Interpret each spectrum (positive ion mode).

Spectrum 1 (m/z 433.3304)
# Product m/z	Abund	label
147.116	88	C11H15+
161.132	108	C12H17+
255.210	817	C19H27+
256.213	103
273.221	999	C19H29O+
274.224	134
333.088	249
378.050	91
415.320	342	C27H43O3+ loss of H2O
433.330	244	C27H45O4+ (precursor)
ID: Likely formula C27H44O4 ([M+H]+, ion C27H45O4+). (p = 0.95). tR 6.7 min.

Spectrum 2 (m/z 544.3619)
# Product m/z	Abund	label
69.070	724	C5H9+
83.085	225	C6H11+
86.096	209
88.039	202
125.132	143	C9H17+
134.045	669
184.073	999	C9H12O4+•
269.189	201	C19H25O+
365.319	142	C27H41+
393.315	178	C28H41O+
ID: Precursor ion composition C32H50NO6+; no structure assigned. tR 6.7 min.

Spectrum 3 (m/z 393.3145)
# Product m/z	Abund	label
57.070	208	C4H9+
69.070	999	C5H9+
81.070	467	C6H9+
83.085	310	C6H11+
95.085	175	C7H11+
107.085	203	C8H11+
201.127	160	C14H17O+
267.174	585	C19H23O+
375.304	270	C28H39+ loss of H2O
393.314	660	C28H41O+ (precursor)
ID: The ion is C28H41O+. Class: Steroids and steroid derivatives. (p = 0.96) Possibly an in-source product of scan 2. tR 6.7 min.

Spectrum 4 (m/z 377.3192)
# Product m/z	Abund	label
69.070	242	C5H9+
83.085	70	C6H11+
107.085	53	C8H11+
149.132	74	C11H17+
157.101	547	C12H13+
159.116	437	C12H15+
171.116	111	C13H15+
197.132	50	C15H17+
253.194	55	C19H25+
377.319	999	C28H41+ (precursor)
ID: The ion is C28H41+. (p = 0.99). tR 6.7 min.
Possible structures for C28H44O2 [M+H-2H2O]+ (probability): CC1=C(C=CC2=CCCC3(C)C2CCC3C(C)C=CC(C)C(C)C)CC(O)CC1O: 0.06; CC(C)C(C)C=CC(C)C1CCC2C3=C(CCC21C)C1(C)CCC(O)CC1(O)C=C3 (in silico): 0.05; none of these: 0.89

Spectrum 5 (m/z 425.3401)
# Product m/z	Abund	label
55.054	311	C4H7+
69.070	404	C5H9+
71.049	999	C4H7O+
81.070	425	C6H9+
83.085	967	C6H11+
107.085	551	C8H11+
115.112	456	C7H15O+
197.132	717	C15H17+
215.143	698	C15H19O+
267.174	395	C19H23O+
ID: The ion is C29H45O2+. (p = 0.94). tR 6.8 min.

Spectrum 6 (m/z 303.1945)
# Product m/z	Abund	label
93.070	67	C7H9+
111.080	67	C7H11O+
113.059	999	C6H9O2+
139.075	210	C8H11O2+
183.116	70	C14H15+
225.127	89	C16H17O+ loss of C3H10O2
225.162	50
239.179	49	C18H23+ loss of CH2O2 + H2O
267.174	354	C19H23O+ loss of 2 H2O
285.184	444	C19H25O2+ loss of H2O
ID: The ion is C19H27O3+. (p = 1.00). tR 6.8 min.

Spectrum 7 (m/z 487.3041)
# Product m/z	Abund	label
201.163	131	C15H21+
219.174	304	C15H23O+
313.215	933	C21H29O2+
341.210	388	C22H29O3+
391.262	251	C27H35O2+ loss of C2H8O4
409.273	999	C27H37O3+ loss of C2H6O3
410.276	162
427.283	130	C27H39O4+ loss of C2H4O2
469.295	217	C29H41O5+ loss of H2O
487.304	293	C29H43O6+ (precursor)
ID: The ion is C29H43O6+. (p = 1.00). tR 6.8 min.

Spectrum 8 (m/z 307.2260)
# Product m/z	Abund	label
79.054	117	C6H7+
81.033	214	C5H5O+
81.070	210	C6H9+
83.085	184	C6H11+
95.049	233	C6H7O+
109.065	600	C7H9O+
137.059	999	C8H9O2+
165.127	579	C11H17O+
275.200	181	C18H27O2+ loss of CH4O
307.226	455	C19H31O3+ (precursor)
ID: The ion is C19H31O3+. (p = 1.00). tR 6.8 min.

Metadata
Organism or sample type: Alternaria
Mass spectrometer: Q Exactive
Preparation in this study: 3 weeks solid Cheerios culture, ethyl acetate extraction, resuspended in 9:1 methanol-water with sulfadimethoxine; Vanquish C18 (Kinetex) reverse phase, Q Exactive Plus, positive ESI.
Extract: ethyl acetate
Material: fungal culture extract
Method: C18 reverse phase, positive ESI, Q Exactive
Time: 3 weeks
Dataset: Chemical and Genetic Fungal Diversity
Accession: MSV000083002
